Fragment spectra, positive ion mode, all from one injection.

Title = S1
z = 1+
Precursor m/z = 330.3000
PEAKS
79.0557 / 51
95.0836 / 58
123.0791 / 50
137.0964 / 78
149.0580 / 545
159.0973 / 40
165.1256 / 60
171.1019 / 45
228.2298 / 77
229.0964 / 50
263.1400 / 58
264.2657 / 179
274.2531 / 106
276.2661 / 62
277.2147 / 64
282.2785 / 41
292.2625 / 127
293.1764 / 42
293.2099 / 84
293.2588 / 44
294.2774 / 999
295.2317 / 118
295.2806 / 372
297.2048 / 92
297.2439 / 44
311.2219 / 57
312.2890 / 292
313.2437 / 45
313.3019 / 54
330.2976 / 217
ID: Composition C19H40NO3+; not identified further. Confidence 0.99. Retention 5.4 min.
Peak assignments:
- 123.0791 C8H11O+
- 137.0964 C9H13O+
- 165.1256 C11H17O+
- 171.1019 C9H15O3+
- 228.2298 C14H30NO+
- 264.2657 C18H34N+ loss of CH6O3
- 276.2661 C19H34N+ loss of 3 H2O
- 282.2785 C18H36NO+ loss of CH4O2
- 294.2774 C19H36NO+ loss of 2 H2O
- 312.2890 C19H38NO2+ loss of H2O
- 330.2976 C19H40NO3+ precursor

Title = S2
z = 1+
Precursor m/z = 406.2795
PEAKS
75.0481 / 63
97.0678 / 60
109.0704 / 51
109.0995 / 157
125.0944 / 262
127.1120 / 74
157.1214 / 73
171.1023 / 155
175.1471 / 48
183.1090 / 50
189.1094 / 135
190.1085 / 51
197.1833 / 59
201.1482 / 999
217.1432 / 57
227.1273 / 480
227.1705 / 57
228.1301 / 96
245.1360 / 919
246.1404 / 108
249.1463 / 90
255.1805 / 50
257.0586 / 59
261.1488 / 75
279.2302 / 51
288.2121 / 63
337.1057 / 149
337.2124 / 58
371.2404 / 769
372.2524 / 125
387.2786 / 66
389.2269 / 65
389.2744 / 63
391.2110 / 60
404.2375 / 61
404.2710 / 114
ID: Composition C20H40NO7+; not identified further. This ion alone may not settle the call. Confidence 0.93. Retention 5.7 min.
Peak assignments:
- 125.0944 C8H13O+
- 127.1120 C8H15O+
- 157.1214 C9H17O2+
- 171.1023 C12H13N+•
- 175.1471 C13H19+
- 201.1482 C11H21O3+
- 217.1432 C11H21O4+
- 245.1360 C12H21O5+
- 279.2302 C18H31O2+
- 371.2404 C20H35O6+ loss of H2O + NH3

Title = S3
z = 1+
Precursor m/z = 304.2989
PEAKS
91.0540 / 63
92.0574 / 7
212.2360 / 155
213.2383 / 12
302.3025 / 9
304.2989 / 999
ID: Benzododecinium, CCCCCCCCCCCC[N+](C)(C)Cc1ccccc1 or a close isomer (C21H38N, [M]+). Confidence 0.97. Retention 5.9 min.
Peak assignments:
- 91.0540 C7H7+
- 212.2360 C14H30N+ loss of C7H8
- 304.2989 C21H38N+ precursor
Candidates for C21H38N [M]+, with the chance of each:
- Benzododecinium, CCCCCCCCCCCC[N+](C)(C)Cc1ccccc1: 0.97
- other: 0.03

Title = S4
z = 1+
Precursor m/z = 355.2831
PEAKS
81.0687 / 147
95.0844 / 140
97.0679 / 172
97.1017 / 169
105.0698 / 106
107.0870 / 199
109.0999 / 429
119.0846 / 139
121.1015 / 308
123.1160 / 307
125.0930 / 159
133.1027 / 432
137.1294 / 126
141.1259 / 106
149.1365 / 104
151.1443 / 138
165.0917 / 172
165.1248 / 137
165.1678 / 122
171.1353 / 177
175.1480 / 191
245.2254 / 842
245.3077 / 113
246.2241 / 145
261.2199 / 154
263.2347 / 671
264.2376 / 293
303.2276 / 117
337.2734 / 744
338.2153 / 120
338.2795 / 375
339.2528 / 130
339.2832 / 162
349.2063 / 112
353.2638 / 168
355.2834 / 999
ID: Tentative: MG 18:2 (C21H38O4, [M+H]+). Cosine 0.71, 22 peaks. Retention 5.9 min.
Peak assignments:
- 81.0687 C6H9+
- 95.0844 C7H11+
- 97.1017 C7H13+
- 105.0698 C8H9+
- 109.0999 C8H13+
- 119.0846 C9H11+
- 121.1015 C9H13+
- 123.1160 C9H15+
- 141.1259 C9H17O+
- 175.1480 C13H19+
- 245.2254 C18H29+
- 263.2347 C18H31O+ loss of C3H8O3
- 337.2734 C21H37O3+ loss of H2O
- 355.2834 C21H39O4+ precursor

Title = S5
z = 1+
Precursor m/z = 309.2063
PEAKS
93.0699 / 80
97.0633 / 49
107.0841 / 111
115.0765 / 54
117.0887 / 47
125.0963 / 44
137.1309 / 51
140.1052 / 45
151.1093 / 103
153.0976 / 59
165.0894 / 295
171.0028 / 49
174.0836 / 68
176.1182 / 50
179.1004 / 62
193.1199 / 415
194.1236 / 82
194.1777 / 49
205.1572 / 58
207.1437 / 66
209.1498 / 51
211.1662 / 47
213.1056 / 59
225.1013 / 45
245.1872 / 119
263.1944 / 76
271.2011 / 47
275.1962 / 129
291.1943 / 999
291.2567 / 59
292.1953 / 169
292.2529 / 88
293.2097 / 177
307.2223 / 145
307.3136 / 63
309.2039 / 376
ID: Composition C18H29O4+; not identified further. Confidence 0.98. Retention 6.1 min.
Peak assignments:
- 93.0699 C7H9+
- 97.0633 C6H9O+
- 107.0841 C8H11+
- 125.0963 C8H13O+
- 137.1309 C10H17+
- 165.0894 C10H13O2+
- 205.1572 C14H21O+
- 245.1872 C17H25O+ loss of CH2O2 + H2O
- 291.1943 C18H27O3+ loss of H2O
- 309.2039 C18H29O4+ precursor

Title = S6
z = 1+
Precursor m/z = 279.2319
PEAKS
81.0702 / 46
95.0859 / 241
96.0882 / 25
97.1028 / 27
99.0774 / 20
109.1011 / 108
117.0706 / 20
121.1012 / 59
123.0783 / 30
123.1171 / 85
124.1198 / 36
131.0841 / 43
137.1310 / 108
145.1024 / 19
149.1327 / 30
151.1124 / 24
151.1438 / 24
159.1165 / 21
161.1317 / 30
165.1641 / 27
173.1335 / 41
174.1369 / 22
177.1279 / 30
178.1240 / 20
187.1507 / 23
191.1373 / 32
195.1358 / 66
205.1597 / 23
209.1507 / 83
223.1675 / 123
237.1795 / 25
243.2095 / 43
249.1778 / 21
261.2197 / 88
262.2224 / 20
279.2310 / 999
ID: Composition C18H31O2+; not identified further. Confidence 1.00. Retention 6.1 min.
Peak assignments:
- 81.0702 C6H9+
- 95.0859 C7H11+
- 109.1011 C8H13+
- 117.0706 C9H9+
- 121.1012 C9H13+
- 123.1171 C9H15+
- 131.0841 C10H11+
- 137.1310 C10H17+
- 149.1327 C11H17+
- 161.1317 C12H17+
- 165.1641 C12H21+
- 177.1279 C12H17O+
- 195.1358 C12H19O2+ loss of C6H12
- 223.1675 C14H23O2+ loss of C4H8
- 243.2095 C18H27+ loss of 2 H2O
- 261.2197 C18H29O+ loss of H2O
- 279.2310 C18H31O2+ precursor

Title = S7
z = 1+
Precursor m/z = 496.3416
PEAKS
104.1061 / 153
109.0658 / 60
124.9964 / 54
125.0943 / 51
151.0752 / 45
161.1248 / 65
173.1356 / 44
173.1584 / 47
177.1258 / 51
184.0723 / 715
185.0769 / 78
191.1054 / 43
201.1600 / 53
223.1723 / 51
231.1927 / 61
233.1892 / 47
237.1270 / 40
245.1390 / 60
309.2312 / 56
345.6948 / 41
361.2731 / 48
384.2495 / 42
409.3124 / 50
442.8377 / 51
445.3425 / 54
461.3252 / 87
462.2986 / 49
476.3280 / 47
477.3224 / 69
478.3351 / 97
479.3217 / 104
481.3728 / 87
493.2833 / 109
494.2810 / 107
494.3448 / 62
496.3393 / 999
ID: Fragments are those of a lysophosphatidylcholine. Mass fits LPC 16:0, C24H50NO7P, as [M+H]+. The spectrum gives chain length, not branching or attachment site. Retention 6.2 min.
Peak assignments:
- 104.1061 C5H14NO+
- 151.0752 C9H11O2+
- 177.1258 C12H17O+
- 184.0723 C5H15NO4P+
- 191.1054 C12H15O2+
- 231.1927 C13H27O3+
- 233.1892 C16H25O+
- 237.1270 C17H17O+
- 361.2731 C23H37O3+
- 384.2495 C17H39NO6P+
- 462.2986 C23H45NO6P+ loss of CH6O
- 496.3393 C24H51NO7P+ precursor

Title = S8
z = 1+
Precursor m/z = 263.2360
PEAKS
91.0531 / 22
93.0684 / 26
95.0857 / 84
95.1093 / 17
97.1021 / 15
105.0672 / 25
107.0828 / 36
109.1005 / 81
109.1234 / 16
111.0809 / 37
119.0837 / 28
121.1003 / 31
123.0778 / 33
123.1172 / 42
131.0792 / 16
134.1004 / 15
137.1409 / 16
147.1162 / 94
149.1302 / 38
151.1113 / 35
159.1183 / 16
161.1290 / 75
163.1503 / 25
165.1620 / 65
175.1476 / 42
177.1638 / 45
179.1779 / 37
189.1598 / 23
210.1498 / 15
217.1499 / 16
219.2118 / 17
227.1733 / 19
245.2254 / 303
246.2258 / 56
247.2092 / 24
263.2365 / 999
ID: Ion formula probably C18H31O+. Confidence 0.80. Retention 6.3 min.
Peak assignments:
- 91.0531 C7H7+
- 93.0684 C7H9+
- 95.0857 C7H11+
- 109.1005 C8H13+
- 111.0809 C7H11O+
- 121.1003 C9H13+
- 123.1172 C9H15+
- 147.1162 C11H15+
- 151.1113 C10H15O+
- 165.1620 C12H21+ loss of C6H10O
- 175.1476 C13H19+ loss of C5H12O
- 177.1638 C13H21+ loss of C5H10O
- 179.1779 C13H23+ loss of C5H8O
- 245.2254 C18H29+ loss of H2O
- 263.2365 C18H31O+ precursor

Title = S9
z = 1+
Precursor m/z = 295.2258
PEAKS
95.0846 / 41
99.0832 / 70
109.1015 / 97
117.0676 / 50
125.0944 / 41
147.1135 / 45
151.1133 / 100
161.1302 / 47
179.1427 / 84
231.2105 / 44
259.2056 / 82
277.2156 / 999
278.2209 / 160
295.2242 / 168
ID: Composition C18H31O3+; not identified further. Confidence 1.00. Retention 6.4 min.
Peak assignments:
- 95.0846 C7H11+
- 109.1015 C8H13+
- 125.0944 C8H13O+
- 179.1427 C12H19O+
- 231.2105 C17H27+ loss of CH2O2 + H2O
- 259.2056 C18H27O+ loss of 2 H2O
- 277.2156 C18H29O2+ loss of H2O
- 295.2242 C18H31O3+ precursor

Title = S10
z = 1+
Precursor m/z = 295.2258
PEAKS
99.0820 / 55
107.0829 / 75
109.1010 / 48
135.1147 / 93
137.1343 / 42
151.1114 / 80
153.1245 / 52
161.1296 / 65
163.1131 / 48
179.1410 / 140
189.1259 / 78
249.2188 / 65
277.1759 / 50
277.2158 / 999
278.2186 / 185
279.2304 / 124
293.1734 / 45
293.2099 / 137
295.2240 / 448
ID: Likely formula C18H30O3 ([M+H]+, ion C18H31O3+). Confidence 0.91. Retention 6.4 min.
Peak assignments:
- 109.1010 C8H13+
- 151.1114 C10H15O+
- 179.1410 C12H19O+
- 249.2188 C17H29O+ loss of CH2O2
- 277.2158 C18H29O2+ loss of H2O
- 295.2240 C18H31O3+ precursor

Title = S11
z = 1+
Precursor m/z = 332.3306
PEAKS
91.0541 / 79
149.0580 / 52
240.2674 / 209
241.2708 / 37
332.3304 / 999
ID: Composition C23H42N+; not identified further. Confidence 1.00. Retention 6.5 min.
Peak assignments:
- 91.0541 C7H7+
- 240.2674 C16H34N+ loss of C7H8
- 332.3304 C23H42N+ precursor

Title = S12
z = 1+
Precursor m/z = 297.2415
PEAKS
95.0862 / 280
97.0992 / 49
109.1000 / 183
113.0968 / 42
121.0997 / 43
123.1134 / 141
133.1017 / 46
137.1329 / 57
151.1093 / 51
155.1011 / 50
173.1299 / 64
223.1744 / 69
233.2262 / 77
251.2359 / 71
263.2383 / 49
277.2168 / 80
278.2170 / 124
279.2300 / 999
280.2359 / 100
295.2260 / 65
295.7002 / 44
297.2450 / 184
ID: Composition C18H33O3+; not identified further. Confidence 1.00. Retention 6.6 min.
Peak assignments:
- 95.0862 C7H11+
- 109.1000 C8H13+
- 113.0968 C7H13O+
- 121.0997 C9H13+
- 133.1017 C10H13+
- 137.1329 C10H17+
- 233.2262 C17H29+ loss of CH2O2 + H2O
- 251.2359 C17H31O+ loss of CH2O2
- 279.2300 C18H31O2+ loss of H2O

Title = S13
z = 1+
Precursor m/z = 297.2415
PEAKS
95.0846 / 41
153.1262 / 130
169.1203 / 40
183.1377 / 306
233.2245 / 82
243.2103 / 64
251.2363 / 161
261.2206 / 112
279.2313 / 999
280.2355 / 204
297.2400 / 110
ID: Likely formula C18H32O3 ([M+H]+, ion C18H33O3+). Confidence 0.84. Retention 6.7 min.
Peak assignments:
- 95.0846 C7H11+
- 153.1262 C10H17O+
- 169.1203 C10H17O2+
- 183.1377 C11H19O2+
- 233.2245 C17H29+ loss of CH2O2 + H2O
- 243.2103 C18H27+ loss of 3 H2O
- 251.2363 C17H31O+ loss of CH2O2
- 261.2206 C18H29O+ loss of 2 H2O
- 279.2313 C18H31O2+ loss of H2O
- 297.2400 C18H33O3+ precursor

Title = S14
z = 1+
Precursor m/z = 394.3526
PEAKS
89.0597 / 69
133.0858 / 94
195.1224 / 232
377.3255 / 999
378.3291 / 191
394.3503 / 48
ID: Likely formula C21H44O5 ([M+NH4]+, ion C21H48NO5+). Confidence 0.91. Retention 7.0 min.
Peak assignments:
- 195.1224 C8H19O5+
- 377.3255 C21H45O5+ loss of NH3
- 394.3503 C21H48NO5+ precursor
Candidates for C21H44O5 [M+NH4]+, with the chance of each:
- 2-[2-[2-(2-tridecoxyethoxy)ethoxy]ethoxy]ethanol, CCCCCCCCCCCCCOCCOCCOCCOCCO: 0.26
- 2-[2-[2-[2-(11-methyldodecoxy)ethoxy]ethoxy]ethoxy]ethanol, CC(C)CCCCCCCCCCOCCOCCOCCOCCO: 0.03
- other: 0.71

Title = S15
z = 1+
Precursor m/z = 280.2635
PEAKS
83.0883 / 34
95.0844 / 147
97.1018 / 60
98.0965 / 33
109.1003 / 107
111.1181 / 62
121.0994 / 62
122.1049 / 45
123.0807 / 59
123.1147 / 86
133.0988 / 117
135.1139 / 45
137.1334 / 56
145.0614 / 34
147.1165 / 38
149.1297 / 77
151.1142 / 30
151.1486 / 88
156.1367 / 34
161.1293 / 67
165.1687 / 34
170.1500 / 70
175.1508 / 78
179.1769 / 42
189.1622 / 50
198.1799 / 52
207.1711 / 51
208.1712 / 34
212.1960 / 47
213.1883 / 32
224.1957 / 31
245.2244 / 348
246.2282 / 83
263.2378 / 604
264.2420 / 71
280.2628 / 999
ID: Composition C18H34NO+; not identified further. Confidence 0.99. Retention 7.1 min.
Peak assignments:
- 95.0844 C7H11+
- 97.1018 C7H13+
- 98.0965 C6H12N+
- 109.1003 C8H13+
- 121.0994 C9H13+
- 123.0807 C8H11O+
- 147.1165 C11H15+
- 151.1486 C11H19+
- 156.1367 C9H18NO+
- 245.2244 C18H29+ loss of H2O + NH3
- 263.2378 C18H31O+ loss of NH3
- 280.2628 C18H34NO+ precursor

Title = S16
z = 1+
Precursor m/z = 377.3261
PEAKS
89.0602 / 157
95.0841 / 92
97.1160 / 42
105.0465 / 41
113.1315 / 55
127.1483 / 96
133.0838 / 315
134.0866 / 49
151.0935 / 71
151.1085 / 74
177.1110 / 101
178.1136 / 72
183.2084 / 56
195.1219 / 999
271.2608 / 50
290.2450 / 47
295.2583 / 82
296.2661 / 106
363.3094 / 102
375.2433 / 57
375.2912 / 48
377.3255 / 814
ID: Likely formula C21H44O5 ([M+H]+, ion C21H45O5+). Confidence 0.96. Retention 7.1 min.
Peak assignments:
- 95.0841 C7H11+
- 113.1315 C8H17+
- 127.1483 C9H19+
- 195.1219 C8H19O5+
- 271.2608 C17H35O2+
- 363.3094 C20H43O5+ loss of CH2
- 377.3255 C21H45O5+ precursor
Candidates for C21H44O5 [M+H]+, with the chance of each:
- 2-[2-[2-(2-tridecoxyethoxy)ethoxy]ethoxy]ethanol, CCCCCCCCCCCCCOCCOCCOCCOCCO: 0.38
- 2-[2-[2-(2-tridecan-5-yloxyethoxy)ethoxy]ethoxy]ethanol, CCCCCCCCC(CCCC)OCCOCCOCCOCCO: 0.08
- 2-[2-[2-(2-tridecan-6-yloxyethoxy)ethoxy]ethoxy]ethanol, CCCCCCCC(CCCCC)OCCOCCOCCOCCO: 0.05
- 2-[2-[2-(2-tridecan-7-yloxyethoxy)ethoxy]ethoxy]ethanol, CCCCCCC(CCCCCC)OCCOCCOCCOCCO: 0.05
- 1-[2-[2-[2-(2-hexoxyethoxy)ethoxy]ethoxy]ethoxy]heptane, CCCCCCCOCCOCCOCCOCCOCCCCCC: 0.05
- other: 0.39

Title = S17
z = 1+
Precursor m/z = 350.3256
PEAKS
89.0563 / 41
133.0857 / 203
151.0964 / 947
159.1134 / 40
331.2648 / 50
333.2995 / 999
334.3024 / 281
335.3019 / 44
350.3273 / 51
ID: Likely formula C19H40O4 ([M+NH4]+, ion C19H44NO4+). Likely class: Organooxygen compounds. Confidence 0.96. Retention 7.1 min.
Peak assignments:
- 151.0964 C6H15O4+
- 333.2995 C19H41O4+ loss of NH3
- 350.3273 C19H44NO4+ precursor
Candidates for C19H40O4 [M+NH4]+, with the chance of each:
- 2-[2-(2-tridecoxyethoxy)ethoxy]ethanol, CCCCCCCCCCCCCOCCOCCOCCO: 0.50
- 2-[2-[2-(11-methyldodecoxy)ethoxy]ethoxy]ethanol, CC(C)CCCCCCCCCCOCCOCCOCCO: 0.08
- other: 0.42

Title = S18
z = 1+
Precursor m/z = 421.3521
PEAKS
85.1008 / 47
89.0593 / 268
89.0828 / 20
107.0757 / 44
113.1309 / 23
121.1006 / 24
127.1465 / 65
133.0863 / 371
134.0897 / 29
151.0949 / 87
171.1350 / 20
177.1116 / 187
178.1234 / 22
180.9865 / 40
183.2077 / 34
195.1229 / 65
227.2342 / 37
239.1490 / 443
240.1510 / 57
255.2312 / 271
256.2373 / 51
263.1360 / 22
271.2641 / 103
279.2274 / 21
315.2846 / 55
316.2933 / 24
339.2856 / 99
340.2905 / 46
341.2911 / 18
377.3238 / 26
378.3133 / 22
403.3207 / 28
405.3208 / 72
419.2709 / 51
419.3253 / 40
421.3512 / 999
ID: Likely formula C23H48O6 ([M+H]+, ion C23H49O6+). Likely class: Organooxygen compounds. Confidence 0.91. Retention 7.2 min.
Peak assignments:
- 85.1008 C6H13+
- 113.1309 C8H17+
- 121.1006 C9H13+
- 127.1465 C9H19+
- 151.0949 C6H15O4+
- 195.1229 C8H19O5+
- 239.1490 C10H23O6+
- 271.2641 C17H35O2+
- 339.2856 C21H39O3+ loss of C2H10O3
- 377.3238 C21H45O5+ loss of C2H4O
- 405.3208 C22H45O6+ loss of CH4
- 421.3512 C23H49O6+ precursor
Candidates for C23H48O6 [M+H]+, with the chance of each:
- 2-[2-[2-[2-(2-tridecoxyethoxy)ethoxy]ethoxy]ethoxy]ethanol, CCCCCCCCCCCCCOCCOCCOCCOCCOCCO: 0.46
- CC(C)CC(C)CC(C)CC(C)COCCOCCOCCOCCOCCO: 0.04
- CC(C)CC(C)CCCC(C)CCOCCOCCOCCOCCOCCO: 0.03
- other: 0.47

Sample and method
Source given for the study: Homo sapiens
Instrument: maXis
Preparation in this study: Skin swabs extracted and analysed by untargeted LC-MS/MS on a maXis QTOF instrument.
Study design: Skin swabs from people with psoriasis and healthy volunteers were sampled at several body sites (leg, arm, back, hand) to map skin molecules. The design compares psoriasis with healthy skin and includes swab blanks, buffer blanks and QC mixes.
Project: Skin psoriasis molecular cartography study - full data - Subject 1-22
